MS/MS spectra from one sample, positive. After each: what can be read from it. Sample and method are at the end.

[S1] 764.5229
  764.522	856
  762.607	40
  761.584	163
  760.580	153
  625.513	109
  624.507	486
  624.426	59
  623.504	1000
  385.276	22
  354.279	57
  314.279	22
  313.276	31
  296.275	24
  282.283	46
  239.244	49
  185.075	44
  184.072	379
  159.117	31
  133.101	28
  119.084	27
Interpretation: Composition C43H75NO8P+; not identified further. Class: Glycerophospholipids. Estimated probability 0.99. RT = 11.1 min.
Peak assignments: 184.072 = C5H15NO4P+; 623.504 = C41H67O4+; 764.522 = C43H75NO8P+ precursor

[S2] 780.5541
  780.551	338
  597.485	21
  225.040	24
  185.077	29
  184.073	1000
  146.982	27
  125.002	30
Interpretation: C44H79NO8P+; most likely C44H78NO8P as [M+H]+. No structure assigned. Class: Glycerophospholipids. Estimated probability 0.98. RT = 11.2 min.
Peak assignments: 184.073 = C5H15NO4P+; 780.551 = C44H79NO8P+ precursor

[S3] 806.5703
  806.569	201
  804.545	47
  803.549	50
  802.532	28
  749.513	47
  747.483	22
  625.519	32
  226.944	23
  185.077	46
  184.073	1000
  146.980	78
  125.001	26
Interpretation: C46H81NO8P+; most likely C46H80NO8P as [M+H]+. No structure assigned. Class: Glycerophospholipids. Estimated probability 0.90. RT = 11.2 min.
Peak assignments: 184.073 = C5H15NO4P+; 749.513 = C43H74O8P+ (loss of C3H7N); 806.569 = C46H81NO8P+ precursor

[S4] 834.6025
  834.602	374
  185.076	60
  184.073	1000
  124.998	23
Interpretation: PC 40:6, C48H84NO8P, [M+H]+; phosphatidylcholine by its class-specific fragments. Only the total of carbons and double bonds is known. RT = 11.3 min.
Peak assignments: 184.073 = C5H15NO4P+; 834.602 = C48H85NO8P+ precursor

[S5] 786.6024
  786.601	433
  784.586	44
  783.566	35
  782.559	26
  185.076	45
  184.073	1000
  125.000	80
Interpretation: Lipid: PC 36:2 (C44H84NO8P, [M+H]+). RT = 11.5 min.
Peak assignments: 125.000 = C2H6O4P+; 184.073 = C5H15NO4P+; 786.601 = C44H85NO8P+ precursor

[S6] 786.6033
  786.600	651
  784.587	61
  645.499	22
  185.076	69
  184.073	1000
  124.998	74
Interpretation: Lipid: PC 36:2 (C44H84NO8P, [M+H]+). Sum composition; the individual chains are not resolved. RT = 11.6 min.
Peak assignments: 184.073 = C5H15NO4P+; 786.600 = C44H85NO8P+ precursor

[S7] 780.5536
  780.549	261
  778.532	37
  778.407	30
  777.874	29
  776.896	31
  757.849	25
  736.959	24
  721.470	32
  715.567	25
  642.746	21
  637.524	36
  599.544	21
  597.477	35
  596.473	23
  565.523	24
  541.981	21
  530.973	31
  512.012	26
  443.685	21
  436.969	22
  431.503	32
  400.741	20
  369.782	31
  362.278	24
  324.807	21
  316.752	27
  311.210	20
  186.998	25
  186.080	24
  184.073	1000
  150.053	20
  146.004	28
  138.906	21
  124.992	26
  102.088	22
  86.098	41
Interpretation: PC 36:5, C44H78NO8P, [M+H]+; phosphatidylcholine by its class-specific fragments. RT = 11.8 min.
Peak assignments: 184.073 = C5H15NO4P+; 780.549 = C44H79NO8P+ precursor

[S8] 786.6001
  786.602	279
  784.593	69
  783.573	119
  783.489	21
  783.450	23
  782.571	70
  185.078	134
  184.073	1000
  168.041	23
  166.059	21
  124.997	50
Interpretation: phosphatidylcholine; PC 36:2; C44H84NO8P; [M+H]+. Sum composition; the individual chains are not resolved. RT = 12.1 min.
Peak assignments: 184.073 = C5H15NO4P+; 786.602 = C44H85NO8P+ precursor

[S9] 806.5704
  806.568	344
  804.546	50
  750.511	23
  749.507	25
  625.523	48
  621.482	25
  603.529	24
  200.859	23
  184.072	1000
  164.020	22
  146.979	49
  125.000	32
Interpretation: C46H81NO8P+; most likely C46H80NO8P as [M+H]+. No structure assigned. Class: Glycerophospholipids. Estimated probability 0.92. RT = 12.2 min.
Peak assignments: 184.072 = C5H15NO4P+; 625.523 = C41H69O4+; 806.568 = C46H81NO8P+ precursor

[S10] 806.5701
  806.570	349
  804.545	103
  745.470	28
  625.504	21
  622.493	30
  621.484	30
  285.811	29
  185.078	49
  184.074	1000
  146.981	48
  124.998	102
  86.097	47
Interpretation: C46H81NO8P+; most likely C46H80NO8P as [M+H]+. No structure assigned. Class: Glycerophospholipids. Estimated probability 0.91. RT = 12.2 min.
Peak assignments: 86.097 = C5H12N+; 124.998 = C2H6O4P+; 184.074 = C5H15NO4P+; 806.570 = C46H81NO8P+ precursor

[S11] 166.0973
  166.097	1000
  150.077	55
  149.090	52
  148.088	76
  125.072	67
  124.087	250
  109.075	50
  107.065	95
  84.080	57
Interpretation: C8H12N3O+; most likely C8H11N3O as [M+H]+. No structure assigned. Estimated probability 0.91. RT = 12.5 min.
Structure candidates for C8H11N3O [M+H]+, most likely first: 0.05 CC(=O)Nc1nc(N)ccc1C (in silico); 0.04 CC(=O)Nc1cc(C)cc(N)n1 (in silico); 0.03 CC(=O)Nc1c(N)cccc1N (in silico); 0.88 none of these
Peak assignments: 84.080 = C5H10N+ (loss of C3H2N2O); 109.075 = C6H9N2+ (loss of C2H3NO); 124.087 = C6H10N3+ (loss of C2H2O); 125.072 = C6H9N2O+ (loss of C2H3N); 148.088 = C8H10N3+ (loss of H2O); 166.097 = C8H12N3O+ precursor

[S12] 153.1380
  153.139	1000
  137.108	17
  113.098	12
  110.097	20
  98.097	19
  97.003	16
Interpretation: Composition C9H17N2+; not identified further. Estimated probability 0.99. RT = 14.6 min.
Peak assignments: 98.097 = C6H12N+ (loss of C3H5N); 110.097 = C7H12N+ (loss of C2H5N); 137.108 = C8H13N2+ (loss of CH4); 153.139 = C9H17N2+ precursor

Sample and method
Species: Mus musculus
Mass spectrometer: Bruker impact HD (Q-TOF)
Preparation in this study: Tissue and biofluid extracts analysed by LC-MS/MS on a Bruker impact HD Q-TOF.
This injection: time: embryonic day 17.5
Project: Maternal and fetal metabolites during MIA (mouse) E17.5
